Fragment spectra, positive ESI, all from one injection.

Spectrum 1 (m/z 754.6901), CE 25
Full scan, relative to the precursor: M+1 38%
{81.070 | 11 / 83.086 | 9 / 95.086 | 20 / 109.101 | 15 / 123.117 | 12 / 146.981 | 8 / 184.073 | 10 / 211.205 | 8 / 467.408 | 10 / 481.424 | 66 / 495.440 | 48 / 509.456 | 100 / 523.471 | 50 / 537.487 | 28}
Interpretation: Level 3: TG 43:0 | C46H88O6 | [M+NH4]+. Sum composition; the individual chains are not resolved. Elutes at 16.6 min.
Assigned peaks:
81.070 C6H9+
83.086 C6H11+
95.086 C7H11+
109.101 C8H13+
123.117 C9H15+
211.205 C14H27O+
467.408 C29H55O4+
481.424 C30H57O4+
495.440 C31H59O4+
509.456 C32H61O4+
523.471 C33H63O4+
537.487 C34H65O4+

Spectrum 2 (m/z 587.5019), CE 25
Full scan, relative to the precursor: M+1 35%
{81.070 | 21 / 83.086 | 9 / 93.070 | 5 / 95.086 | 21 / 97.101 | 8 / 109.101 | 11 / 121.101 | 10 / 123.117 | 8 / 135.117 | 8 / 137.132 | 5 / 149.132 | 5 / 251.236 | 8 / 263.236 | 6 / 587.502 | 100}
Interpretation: Ion formula C38H67O4+; adduct and structure open. Class: Glycerolipids. Elutes at 16.6 min.
Assigned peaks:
81.070 C6H9+
83.086 C6H11+
93.070 C7H9+
95.086 C7H11+
97.101 C7H13+
109.101 C8H13+
121.101 C9H13+
123.117 C9H15+
135.117 C10H15+
137.132 C10H17+
149.132 C11H17+
251.236 C17H31O+
263.236 C18H31O+
587.502 precursor

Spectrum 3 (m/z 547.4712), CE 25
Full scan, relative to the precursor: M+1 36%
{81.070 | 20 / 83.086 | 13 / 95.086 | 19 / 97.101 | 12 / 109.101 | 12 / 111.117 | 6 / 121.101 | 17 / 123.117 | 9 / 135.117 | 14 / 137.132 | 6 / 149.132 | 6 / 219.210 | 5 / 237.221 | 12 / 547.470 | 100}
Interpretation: Ion formula C35H63O4+; adduct and structure open. Elutes at 16.6 min.
Assigned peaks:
81.070 C6H9+
83.086 C6H11+
95.086 C7H11+
97.101 C7H13+
109.101 C8H13+
111.117 C8H15+
121.101 C9H13+
123.117 C9H15+
135.117 C10H15+
137.132 C10H17+
149.132 C11H17+
219.210 C16H27+
237.221 C16H29O+
547.470 precursor

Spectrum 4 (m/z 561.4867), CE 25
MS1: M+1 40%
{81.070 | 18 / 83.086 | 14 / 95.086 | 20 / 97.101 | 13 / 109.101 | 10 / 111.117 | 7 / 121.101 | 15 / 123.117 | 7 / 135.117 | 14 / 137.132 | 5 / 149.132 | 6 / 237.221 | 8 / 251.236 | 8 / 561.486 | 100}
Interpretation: Ion formula C36H65O4+; adduct and structure open. Elutes at 16.6 min.
Assigned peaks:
81.070 C6H9+
83.086 C6H11+
95.086 C7H11+
97.101 C7H13+
109.101 C8H13+
111.117 C8H15+
121.101 C9H13+
123.117 C9H15+
135.117 C10H15+
137.132 C10H17+
149.132 C11H17+
237.221 C16H29O+
251.236 C17H31O+
561.486 precursor

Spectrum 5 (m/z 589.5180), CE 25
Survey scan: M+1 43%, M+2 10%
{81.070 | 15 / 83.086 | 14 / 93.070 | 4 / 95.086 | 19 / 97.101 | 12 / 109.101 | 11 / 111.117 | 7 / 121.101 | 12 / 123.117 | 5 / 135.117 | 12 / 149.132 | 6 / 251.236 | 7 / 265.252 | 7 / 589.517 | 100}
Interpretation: Ion formula C38H69O4+; adduct and structure open. Elutes at 16.6 min.
Assigned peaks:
81.070 C6H9+
83.086 C6H11+
93.070 C7H9+
95.086 C7H11+
97.101 C7H13+
109.101 C8H13+
111.117 C8H15+
121.101 C9H13+
123.117 C9H15+
135.117 C10H15+
149.132 C11H17+
251.236 C17H31O+
265.252 C18H33O+
589.517 precursor

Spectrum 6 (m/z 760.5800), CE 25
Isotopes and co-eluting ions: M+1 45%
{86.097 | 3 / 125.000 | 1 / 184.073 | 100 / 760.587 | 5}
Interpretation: Likely formula C42H82NO8P ([M+H]+, ion C42H83NO8P+). Elutes at 16.6 min.
Assigned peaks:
184.073 C5H15NO4P+
760.587 precursor

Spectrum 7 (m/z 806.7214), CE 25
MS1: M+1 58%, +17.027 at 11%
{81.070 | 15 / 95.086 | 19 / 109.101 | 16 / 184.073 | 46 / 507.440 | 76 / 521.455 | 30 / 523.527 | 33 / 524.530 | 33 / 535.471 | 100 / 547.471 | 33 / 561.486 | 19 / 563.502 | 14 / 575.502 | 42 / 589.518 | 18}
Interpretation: [M+NH4]+ of TG 47:2, C50H92O6 (rule-based lipid annotation). Sum composition; the individual chains are not resolved. Elutes at 16.6 min.
Assigned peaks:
81.070 C6H9+
95.086 C7H11+
109.101 C8H13+
507.440 C32H59O4+
521.455 C33H61O4+
524.530 C38H68+•
535.471 C34H63O4+
563.502 C36H67O4+
589.518 C38H69O4+

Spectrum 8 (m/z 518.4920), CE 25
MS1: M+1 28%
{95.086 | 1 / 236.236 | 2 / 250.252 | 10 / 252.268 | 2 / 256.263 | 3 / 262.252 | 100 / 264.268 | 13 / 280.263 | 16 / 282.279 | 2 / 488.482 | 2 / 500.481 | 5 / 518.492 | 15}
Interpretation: Ion formula C34H64NO2+; adduct and structure open. Elutes at 16.6 min.
Assigned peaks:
250.252 C17H32N+
262.252 C18H32N+
264.268 C18H34N+
280.263 C18H34NO+
500.481 C34H62NO+ (H2O lost)
518.492 precursor

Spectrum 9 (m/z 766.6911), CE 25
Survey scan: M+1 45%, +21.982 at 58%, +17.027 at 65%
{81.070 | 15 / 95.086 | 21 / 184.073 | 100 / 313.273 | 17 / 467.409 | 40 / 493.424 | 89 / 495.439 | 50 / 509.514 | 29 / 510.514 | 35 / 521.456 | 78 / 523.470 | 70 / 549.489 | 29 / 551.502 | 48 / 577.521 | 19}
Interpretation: Precursor ion composition C47H92NO6+; no structure assigned. Elutes at 16.6 min.
Assigned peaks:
81.070 C6H9+
95.086 C7H11+
184.073 C9H12O4+•
313.273 C19H37O3+
467.409 C29H55O4+
493.424 C31H57O4+
521.456 C33H61O4+
549.489 C35H65O4+
551.502 C35H67O4+
577.521 C37H69O4+ (C10H23NO2 lost)

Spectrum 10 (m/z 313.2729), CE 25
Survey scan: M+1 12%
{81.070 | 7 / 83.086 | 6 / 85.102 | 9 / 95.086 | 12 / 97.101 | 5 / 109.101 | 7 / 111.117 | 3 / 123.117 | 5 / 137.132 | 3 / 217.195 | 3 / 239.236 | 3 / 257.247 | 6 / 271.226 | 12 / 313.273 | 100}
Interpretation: Ion formula C19H37O3+; adduct and structure open. May be an in-source fragment. Elutes at 16.6 min.
Assigned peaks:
81.070 C6H9+
83.086 C6H11+
85.102 C6H13+
95.086 C7H11+
97.101 C7H13+
109.101 C8H13+
111.117 C8H15+
123.117 C9H15+ (C10H22O3 lost)
137.132 C10H17+ (C9H20O3 lost)
217.195 C16H25+ (C3H12O3 lost)
257.247 C16H33O2+ (C3H4O lost)
271.226 C16H31O3+ (C3H6 lost)
313.273 precursor

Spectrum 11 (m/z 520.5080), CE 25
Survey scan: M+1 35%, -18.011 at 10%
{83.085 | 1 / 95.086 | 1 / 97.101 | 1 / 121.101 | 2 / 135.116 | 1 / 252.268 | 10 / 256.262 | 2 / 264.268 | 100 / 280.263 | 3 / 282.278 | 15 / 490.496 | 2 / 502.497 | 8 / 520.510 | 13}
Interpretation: Head-group and chain ions give ceramide: Cer 18:1;O2/16:0, C34H67NO3, [M+H-H2O]+. Double-bond positions are not determined. Elutes at 16.6 min.
Assigned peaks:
252.268 C17H34N+
264.268 C18H34N+
282.278 C18H36NO+
502.497 C34H64NO+ (H2O lost)
520.510 precursor

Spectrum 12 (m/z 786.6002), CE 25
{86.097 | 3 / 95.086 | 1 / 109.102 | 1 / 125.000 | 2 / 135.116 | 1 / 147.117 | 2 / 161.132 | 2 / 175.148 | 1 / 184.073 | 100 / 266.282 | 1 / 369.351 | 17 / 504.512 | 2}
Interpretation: Ion formula C44H85NO8P+; adduct and structure open. Elutes at 16.7 min.
Assigned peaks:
184.073 C5H15NO4P+
369.351 C27H45+

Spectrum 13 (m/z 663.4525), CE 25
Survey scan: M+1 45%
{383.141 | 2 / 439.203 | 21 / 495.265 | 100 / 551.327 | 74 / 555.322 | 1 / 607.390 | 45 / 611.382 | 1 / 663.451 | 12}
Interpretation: Neutral formula C42H63O4P ([M+H]+); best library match Tris(2,4-di-tert-butylphenyl)phosphate, SMILES CC(C)(C)c1ccc(OP(=O)(Oc2ccc(C(C)(C)C)cc2C(C)(C)C)Oc2ccc(C(C)(C)C)cc2C(C)(C)C)c(C(C)(C)C)c1. Elutes at 16.7 min.
Assigned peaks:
383.141 C22H24O4P+
439.203 C26H32O4P+
495.265 C30H40O4P+ (C12H24 lost)
551.327 C34H48O4P+ (C8H16 lost)
607.390 C38H56O4P+ (C4H8 lost)
663.451 precursor

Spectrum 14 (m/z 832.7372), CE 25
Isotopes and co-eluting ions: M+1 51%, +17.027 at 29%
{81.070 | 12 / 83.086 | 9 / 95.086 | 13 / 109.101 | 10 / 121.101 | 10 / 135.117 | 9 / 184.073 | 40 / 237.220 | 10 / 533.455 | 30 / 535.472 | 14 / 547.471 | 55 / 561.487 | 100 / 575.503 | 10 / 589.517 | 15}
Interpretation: [M+NH4]+ of TG 49:3, C52H94O6 (rule-based lipid annotation). Elutes at 16.7 min.
Assigned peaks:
81.070 C6H9+
83.086 C6H11+
95.086 C7H11+
109.101 C8H13+
121.101 C9H13+
135.117 C10H15+
237.220 C16H29O+
533.455 C34H61O4+
535.472 C34H63O4+
547.471 C35H63O4+
561.487 C36H65O4+
575.503 C37H67O4+

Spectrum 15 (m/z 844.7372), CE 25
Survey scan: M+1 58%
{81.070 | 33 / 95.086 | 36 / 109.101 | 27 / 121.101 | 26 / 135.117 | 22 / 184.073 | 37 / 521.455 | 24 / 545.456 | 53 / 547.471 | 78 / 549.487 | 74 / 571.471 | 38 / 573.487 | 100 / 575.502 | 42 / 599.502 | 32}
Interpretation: triacylglycerol; TG 50:4; C53H94O6; [M+NH4]+. Elutes at 16.7 min.
Assigned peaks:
81.070 C6H9+
95.086 C7H11+
109.101 C8H13+
121.101 C9H13+
135.117 C10H15+
521.455 C33H61O4+
545.456 C35H61O4+
547.471 C35H63O4+
549.487 C35H65O4+
571.471 C37H63O4+
573.487 C37H65O4+
575.502 C37H67O4+

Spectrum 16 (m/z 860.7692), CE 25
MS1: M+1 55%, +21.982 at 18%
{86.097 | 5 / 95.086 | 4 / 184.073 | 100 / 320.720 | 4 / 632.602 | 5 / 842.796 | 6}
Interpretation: Not annotated. Elutes at 16.7 min.

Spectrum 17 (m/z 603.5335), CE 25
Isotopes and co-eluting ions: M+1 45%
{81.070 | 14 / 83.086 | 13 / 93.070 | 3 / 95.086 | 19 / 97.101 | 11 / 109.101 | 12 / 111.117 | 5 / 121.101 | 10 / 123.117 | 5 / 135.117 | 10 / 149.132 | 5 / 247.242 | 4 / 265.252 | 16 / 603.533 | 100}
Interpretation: Ion formula C39H71O4+; adduct and structure open. Elutes at 16.7 min.
Assigned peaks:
81.070 C6H9+
83.086 C6H11+
93.070 C7H9+
95.086 C7H11+
97.101 C7H13+
109.101 C8H13+
111.117 C8H15+
121.101 C9H13+
123.117 C9H15+
135.117 C10H15+
149.132 C11H17+
247.242 C18H31+
265.252 C18H33O+
603.533 precursor

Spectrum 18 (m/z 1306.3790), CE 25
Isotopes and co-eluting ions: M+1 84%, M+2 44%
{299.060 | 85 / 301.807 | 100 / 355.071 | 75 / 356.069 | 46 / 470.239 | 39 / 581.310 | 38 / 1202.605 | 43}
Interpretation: Unassigned. Elutes at 16.7 min.

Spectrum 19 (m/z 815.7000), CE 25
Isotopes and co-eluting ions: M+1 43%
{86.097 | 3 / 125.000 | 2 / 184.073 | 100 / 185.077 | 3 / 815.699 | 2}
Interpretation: Lipid SM 42:1;O2 (C47H95N2O6P, [M+H]+); chains and positions are not fixed. Elutes at 16.7 min.
Assigned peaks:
184.073 C5H15NO4P+
815.699 precursor

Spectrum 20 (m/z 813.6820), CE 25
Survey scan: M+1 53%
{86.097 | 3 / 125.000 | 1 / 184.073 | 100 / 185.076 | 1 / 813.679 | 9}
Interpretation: Lipid SM 42:2;O2 (C47H93N2O6P, [M+H]+); chains and positions are not fixed. Elutes at 16.7 min.
Assigned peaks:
184.073 C5H15NO4P+
813.679 precursor

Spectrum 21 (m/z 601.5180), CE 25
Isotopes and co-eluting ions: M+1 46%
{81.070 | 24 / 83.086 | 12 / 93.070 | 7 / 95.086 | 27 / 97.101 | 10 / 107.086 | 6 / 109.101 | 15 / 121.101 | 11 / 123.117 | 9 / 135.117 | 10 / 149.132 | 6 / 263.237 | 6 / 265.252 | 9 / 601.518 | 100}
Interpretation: Ion formula C39H69O4+; adduct and structure open. Elutes at 16.7 min.
Assigned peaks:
81.070 C6H9+
83.086 C6H11+
93.070 C7H9+
95.086 C7H11+
97.101 C7H13+
107.086 C8H11+
109.101 C8H13+
121.101 C9H13+
123.117 C9H15+
135.117 C10H15+
149.132 C11H17+
263.237 C18H31O+
265.252 C18H33O+
601.518 precursor

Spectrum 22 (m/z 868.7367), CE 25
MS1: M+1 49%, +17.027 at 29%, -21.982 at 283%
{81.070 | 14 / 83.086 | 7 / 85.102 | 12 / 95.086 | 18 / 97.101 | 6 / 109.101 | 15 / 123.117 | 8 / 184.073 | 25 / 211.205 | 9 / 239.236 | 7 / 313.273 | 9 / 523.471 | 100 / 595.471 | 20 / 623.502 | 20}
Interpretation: Likely formula C55H94O6 ([M+NH4]+, ion C55H98NO6+). Class: Glycerolipids. Elutes at 16.7 min.
Assigned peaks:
81.070 C6H9+
83.086 C6H11+
85.102 C6H13+
95.086 C7H11+
97.101 C7H13+
109.101 C8H13+
123.117 C9H15+
184.073 C9H12O4+•
211.205 C14H27O+
523.471 C33H63O4+
595.471 C39H63O4+
623.502 C41H67O4+

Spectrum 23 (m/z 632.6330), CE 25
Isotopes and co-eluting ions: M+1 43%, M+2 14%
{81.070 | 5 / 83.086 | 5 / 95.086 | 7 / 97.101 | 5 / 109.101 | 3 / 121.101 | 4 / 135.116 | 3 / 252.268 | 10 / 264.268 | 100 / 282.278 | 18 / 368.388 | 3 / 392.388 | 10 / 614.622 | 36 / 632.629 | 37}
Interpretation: Ion formula C42H82NO2+; adduct and structure open. Elutes at 16.7 min.
Assigned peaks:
81.070 C6H9+
83.086 C6H11+
95.086 C7H11+
97.101 C7H13+
121.101 C9H13+
252.268 C17H34N+
264.268 C18H34N+
282.278 C18H36NO+
392.388 C26H50NO+
614.622 C42H80NO+ (H2O lost)
632.629 precursor

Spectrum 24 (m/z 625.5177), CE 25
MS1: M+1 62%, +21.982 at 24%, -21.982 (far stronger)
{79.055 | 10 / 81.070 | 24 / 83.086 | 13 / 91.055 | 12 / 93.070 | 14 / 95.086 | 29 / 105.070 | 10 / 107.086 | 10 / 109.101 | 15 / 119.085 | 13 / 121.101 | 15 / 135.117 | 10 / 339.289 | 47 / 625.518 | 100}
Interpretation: Ion formula C41H69O4+; adduct and structure open. Class: Glycerolipids. Elutes at 16.7 min.
Assigned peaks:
79.055 C6H7+
81.070 C6H9+
83.086 C6H11+
91.055 C7H7+
93.070 C7H9+
95.086 C7H11+
105.070 C8H9+
107.086 C8H11+
109.101 C8H13+
119.085 C9H11+
121.101 C9H13+
135.117 C10H15+
339.289 C21H39O3+
625.518 precursor

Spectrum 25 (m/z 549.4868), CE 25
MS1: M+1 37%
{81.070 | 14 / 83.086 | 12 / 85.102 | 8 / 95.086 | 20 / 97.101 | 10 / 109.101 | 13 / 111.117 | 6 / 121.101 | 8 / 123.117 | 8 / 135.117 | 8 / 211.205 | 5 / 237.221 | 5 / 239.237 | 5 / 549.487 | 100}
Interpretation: Ion formula C35H65O4+; adduct and structure open. Elutes at 16.7 min.
Assigned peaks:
81.070 C6H9+
83.086 C6H11+
85.102 C6H13+
95.086 C7H11+
97.101 C7H13+
109.101 C8H13+
111.117 C8H15+
121.101 C9H13+
123.117 C9H15+
135.117 C10H15+
211.205 C14H27O+
237.221 C16H29O+
239.237 C16H31O+
549.487 precursor

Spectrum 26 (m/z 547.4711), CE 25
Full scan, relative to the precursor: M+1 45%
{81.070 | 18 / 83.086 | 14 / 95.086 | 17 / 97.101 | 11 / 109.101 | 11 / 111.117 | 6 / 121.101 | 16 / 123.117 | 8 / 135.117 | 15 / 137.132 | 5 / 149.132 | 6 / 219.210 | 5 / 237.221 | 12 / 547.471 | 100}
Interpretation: Ion formula C35H63O4+; adduct and structure open. Elutes at 16.7 min.
Assigned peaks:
81.070 C6H9+
83.086 C6H11+
95.086 C7H11+
97.101 C7H13+
109.101 C8H13+
111.117 C8H15+
121.101 C9H13+
123.117 C9H15+
135.117 C10H15+
137.132 C10H17+
149.132 C11H17+
219.210 C16H27+
237.221 C16H29O+
547.471 precursor

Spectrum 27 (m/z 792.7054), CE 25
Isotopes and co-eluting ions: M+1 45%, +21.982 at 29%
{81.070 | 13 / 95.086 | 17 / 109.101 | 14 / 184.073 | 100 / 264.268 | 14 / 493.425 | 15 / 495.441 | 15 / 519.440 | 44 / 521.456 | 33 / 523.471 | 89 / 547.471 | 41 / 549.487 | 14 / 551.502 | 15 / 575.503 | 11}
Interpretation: [M+NH4]+ of TG 46:2, C49H90O6 (rule-based lipid annotation). Elutes at 16.7 min.
Assigned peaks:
81.070 C6H9+
95.086 C7H11+
109.101 C8H13+
264.268 C18H34N+
493.425 C31H57O4+
495.441 C31H59O4+
519.440 C33H59O4+
521.456 C33H61O4+
523.471 C33H63O4+
547.471 C35H63O4+
549.487 C35H65O4+
551.502 C35H67O4+
575.503 C37H67O4+

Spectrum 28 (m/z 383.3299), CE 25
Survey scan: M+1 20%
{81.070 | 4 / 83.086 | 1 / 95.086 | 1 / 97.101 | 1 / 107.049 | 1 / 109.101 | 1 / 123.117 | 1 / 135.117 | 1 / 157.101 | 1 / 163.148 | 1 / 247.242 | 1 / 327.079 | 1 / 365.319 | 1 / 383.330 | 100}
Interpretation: Ion formula C27H43O+; adduct and structure open. Class: Steroids and steroid derivatives. Elutes at 16.7 min.
Assigned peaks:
81.070 C6H9+
83.086 C6H11+
95.086 C7H11+
97.101 C7H13+
107.049 C7H7O+
109.101 C8H13+
123.117 C9H15+
135.117 C10H15+
157.101 C12H13+
163.148 C12H19+
247.242 C18H31+ (C9H12O lost)
365.319 C27H41+ (H2O lost)
383.330 precursor

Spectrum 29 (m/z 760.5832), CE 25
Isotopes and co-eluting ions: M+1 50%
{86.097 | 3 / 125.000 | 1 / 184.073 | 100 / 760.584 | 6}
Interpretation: Likely formula C42H82NO8P ([M+H]+, ion C42H83NO8P+). Elutes at 16.7 min.
Assigned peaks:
184.073 C5H15NO4P+
760.584 precursor

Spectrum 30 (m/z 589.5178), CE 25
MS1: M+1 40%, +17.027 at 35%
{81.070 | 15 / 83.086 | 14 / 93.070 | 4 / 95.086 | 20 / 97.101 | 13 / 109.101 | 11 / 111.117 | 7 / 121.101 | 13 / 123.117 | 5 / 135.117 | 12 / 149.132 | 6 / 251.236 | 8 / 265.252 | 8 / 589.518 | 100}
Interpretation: Ion formula C38H69O4+; adduct and structure open. Elutes at 16.7 min.
Assigned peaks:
81.070 C6H9+
83.086 C6H11+
93.070 C7H9+
95.086 C7H11+
97.101 C7H13+
109.101 C8H13+
111.117 C8H15+
121.101 C9H13+
123.117 C9H15+
135.117 C10H15+
149.132 C11H17+
251.236 C17H31O+
265.252 C18H33O+
589.518 precursor

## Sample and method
Source: Homo sapiens
Acquired on: ABI Sciex 6600 TripleTOF
Study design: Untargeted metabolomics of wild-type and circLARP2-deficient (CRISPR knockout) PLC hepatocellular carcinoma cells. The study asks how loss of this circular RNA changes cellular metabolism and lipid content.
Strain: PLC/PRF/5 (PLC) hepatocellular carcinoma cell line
Genotype: circLARP2 knockout
Material: Cultured cells
This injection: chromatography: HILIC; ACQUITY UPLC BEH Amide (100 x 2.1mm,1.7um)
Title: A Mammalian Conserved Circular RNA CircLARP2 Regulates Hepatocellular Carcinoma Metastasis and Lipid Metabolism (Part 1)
